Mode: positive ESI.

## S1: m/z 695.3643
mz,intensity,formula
221.127,6,C12H17N2O2+
222.113,100,C12H16NO3+
223.115,10,
293.185,35,C16H25N2O3+
294.189,5,
457.232,5,
531.316,7,
693.346,18,
695.364,96,C37H51N4O9+ precursor
Which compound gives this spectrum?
Ion C37H51N4O9+, likely [M+H]+ of C37H50N4O9; structure open. Retention 2.6 min.
Possible structures for C37H50N4O9 [M+H]+ (probability): NCCCN(CCCCN(CCCNC(=O)CCc1ccc(O)c(O)c1)C(=O)CCc1ccc(O)c(O)c1)C(=O)CCc1ccc(O)c(O)c1: 19%; O=C(CCc1ccc(O)c(O)c1)NCCCNCCCCN(CCCNC(=O)CCc1ccc(O)c(O)c1)C(=O)CCc1ccc(O)c(O)c1 (in silico): 19%; other: 62%

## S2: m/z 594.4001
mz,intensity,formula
161.132,5,C12H17+
255.211,25,C19H27+
256.213,5,
435.273,13,C25H39O6+ (loss of C8H17NO2)
576.389,100,C33H54NO7+ (loss of H2O)
577.391,34,
578.393,8,
594.398,12,C33H56NO8+ precursor
What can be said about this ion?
Ion C33H56NO8+, likely [M+H]+ of C33H55NO8; structure open. Retention 3.0 min.
Possible structures for C33H55NO8 [M+H]+ (probability): CC1CNC2(OC3CC4C5CCC6CC(OC7OC(CO)C(O)C(O)C7O)CCC6(C)C5CCC4(C)C3C2C)C(O)C1 (in silico): 18%; other: 82%

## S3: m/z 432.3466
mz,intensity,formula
112.076,5,C6H10NO+
161.132,6,C12H17+
255.209,7,C19H27+ (loss of C8H19NO3)
273.220,31,C19H29O+ (loss of C8H17NO2)
274.225,8,
385.311,4,C26H41O2+ (loss of CH5NO)
414.336,100,C27H44NO2+ (loss of H2O)
415.337,27,
416.340,6,
432.346,19,C27H46NO3+ precursor
What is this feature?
The ion is C27H46NO3+. Class: Steroids and steroid derivatives. Possibly formed in the source. Retention 3.0 min.

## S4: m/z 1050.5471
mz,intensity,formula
127.039,14,C6H7O3+
133.050,11,C5H9O4+
145.050,28,C6H9O4+
149.097,15,C10H13O+
161.133,13,C12H17+
163.060,17,C6H11O5+
255.210,47,C19H27+
273.220,24,C19H29O+
414.337,18,C27H44NO2+
432.345,12,C27H46NO3+
1032.536,100,C50H82NO21+ (loss of H2O)
1033.540,49,
1034.538,18,
1050.546,22,C50H84NO22+ precursor
What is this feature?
Ion C50H84NO22+, likely [M+H]+ of C50H83NO22; structure open. Retention 3.0 min.
Possible structures for C50H83NO22 [M+H]+ (probability): Lycoperoside H, CC1CNC2C(C)C3C(CC4C5CCC6CC(OC7OC(CO)C(OC8OC(CO)C(O)C(OC9OCC(O)C(O)C9O)C8OC8OC(CO)C(O)C(O)C8O)C(O)C7O)CCC6(C)C5CCC43C)OC2(O)C1: 18%; CC1CNC2(OC3CC4C5CCC6CC(OC7OC(CO)C(OC8OC(CO)C(O)C(OC9OCC(O)C(O)C9O)C8OC8OC(CO)C(O)C(O)C8O)C(O)C7O)CCC6(C)C5CCC4(C)C3C2C)C(O)C1 (in silico): 15%; other: 67%

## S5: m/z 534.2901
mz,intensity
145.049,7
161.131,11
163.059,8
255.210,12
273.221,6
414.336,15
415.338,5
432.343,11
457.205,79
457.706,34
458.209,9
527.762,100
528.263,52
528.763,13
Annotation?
Unassigned. Retention 3.1 min.

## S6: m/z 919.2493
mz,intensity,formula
97.030,7,C5H5O2+
145.028,11,C9H5O2+
167.033,14,C8H7O4+
177.054,54,C10H9O3+
178.058,7,
189.090,5,C12H13O2+
217.085,5,C13H13O3+
245.081,6,C14H13O4+
291.085,18,C15H15O6+
303.050,100,C15H11O7+
304.052,23,
Identity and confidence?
The ion is C42H47O23+. Class: Flavonoids. Retention 3.1 min.

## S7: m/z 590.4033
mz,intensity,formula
134.095,4,C9H12N+
136.111,5,C9H14N+
138.129,4,C9H16N+
161.132,3,C12H17+
255.209,6,C19H27+
256.211,3,
271.205,3,C19H27O+
409.156,2,
570.377,8,
571.376,5,
572.391,10,C34H54NO6+ (loss of H2O)
573.393,5,
588.388,18,
590.404,100,C34H56NO7+ precursor
What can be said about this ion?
Precursor ion composition C34H56NO7+; no structure assigned. Retention 3.3 min.

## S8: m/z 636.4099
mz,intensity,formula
149.096,13,C10H13O+
161.132,8,C12H17+
163.111,7,C11H15O+
255.211,49,C19H27+
256.214,9,
273.221,8,C19H29O+
435.274,35,C25H39O6+
436.277,8,
547.363,17,C32H51O7+ (loss of C3H7NO2)
558.378,7,C33H52NO6+ (loss of C2H6O3)
576.390,100,C33H54NO7+ (loss of C2H4O2)
577.392,39,
618.398,9,C35H56NO8+ (loss of H2O)
636.411,42,C35H58NO9+ precursor
Annotation?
Ion C35H58NO9+, likely [M+H]+ of C35H57NO9; structure open. Retention 3.4 min.
Possible structures for C35H57NO9 [M+H]+ (probability): CC(=O)OC1CC(C)CNC12OC1CC3C4CCC5CC(OC6OC(CO)C(O)C(O)C6O)CCC5(C)C4CCC3(C)C1C2C (in silico): 19%; other: 81%

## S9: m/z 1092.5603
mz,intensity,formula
115.041,21,
127.039,28,C6H7O3+
133.049,18,C5H9O4+
145.050,50,C6H9O4+
149.096,43,C10H13O+
163.060,36,C6H11O5+
163.111,29,C11H15O+
255.211,75,C19H27+
273.220,31,C19H29O+
385.306,20,
1032.538,100,C50H82NO21+ (loss of C2H4O2)
1033.536,71,
1034.547,34,C50H84NO21+ (loss of C2H2O2)
1092.558,35,C52H86NO23+ precursor
Identity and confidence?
Ion C52H86NO23+, likely [M+H]+ of C52H85NO23; structure open. Retention 3.5 min.
Possible structures for C52H85NO23 [M+H]+ (probability): CC(=O)OC1CC(C)CNC12OC1CC3C4CCC5CC(OC6OC(CO)C(OC7OC(CO)C(O)C(OC8OCC(O)C(O)C8O)C7OC7OC(CO)C(O)C(O)C7O)C(O)C6O)CCC5(C)C4CCC3(C)C1C2C: 41%; other: 59%

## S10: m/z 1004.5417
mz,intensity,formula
115.039,6,C5H7O3+
127.038,6,C6H7O3+
133.051,5,C5H9O4+
145.048,5,
161.132,8,C12H17+
241.065,6,
255.210,20,C19H27+
273.220,23,C19H29O+
416.357,7,
435.275,8,C25H39O6+
578.404,5,C33H56NO7+
986.527,16,C49H80NO19+ (loss of H2O)
987.530,6,
1004.540,100,C49H82NO20+ precursor
Which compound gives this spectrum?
Ion C49H82NO20+, likely [M+H]+ of C49H81NO20; structure open. Retention 3.6 min.

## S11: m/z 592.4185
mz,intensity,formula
127.036,1,
128.107,1,C7H14NO+
140.143,3,C9H18N+
147.117,3,C11H15+
159.116,1,C12H15+
161.133,4,C12H17+
255.209,8,C19H27+
256.216,2,
435.274,2,C25H39O6+ (loss of C9H19NO)
574.407,10,C34H56NO6+ (loss of H2O)
575.414,3,
576.423,2,
590.399,1,
592.419,100,C34H58NO7+ precursor
What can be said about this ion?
Ion C34H58NO7+, likely [M+H]+ of C34H57NO7; structure open. Class: Steroids and steroid derivatives. Retention 3.6 min.
Possible structures for C34H57NO7 [M+H]+ (probability): CC1CCC2(OC3CC4C5CCC6CC(OC7OC(CO)C(O)C(O)C7O)CCC6(C)C5CCC4(C)C3C2C)N(C)C1 (in silico): 18%; other: 82%

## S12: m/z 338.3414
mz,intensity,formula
109.100,26,C8H13+
111.080,30,
114.091,21,C6H12NO+
121.101,26,C9H13+
125.096,21,
135.117,55,C10H15+
142.123,26,C8H16NO+ (loss of C14H28)
149.132,39,C11H17+ (loss of C11H27NO)
163.148,30,C12H19+ (loss of C10H25NO)
177.164,22,C13H21+ (loss of C9H23NO)
256.262,29,
303.304,49,C22H39+ (loss of H2O + NH3)
321.315,48,C22H41O+ (loss of NH3)
338.341,100,C22H44NO+ precursor
What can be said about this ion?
[M+H]+ of C22H43NO. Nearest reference: FA 22:1 amide; the fit is partial. The chain is known only by its carbons and double bonds. Retention 8.6 min.

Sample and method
Organism or sample type: Solanum lycopersicum
Instrument: maXis
Preparation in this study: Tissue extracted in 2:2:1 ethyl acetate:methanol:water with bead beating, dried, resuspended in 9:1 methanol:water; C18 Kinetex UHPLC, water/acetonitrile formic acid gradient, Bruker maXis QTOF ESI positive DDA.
Method: maXis QTOF, C18, positive mode
Material: petiole
Dataset: 3D Nightshade MaXis
Tags: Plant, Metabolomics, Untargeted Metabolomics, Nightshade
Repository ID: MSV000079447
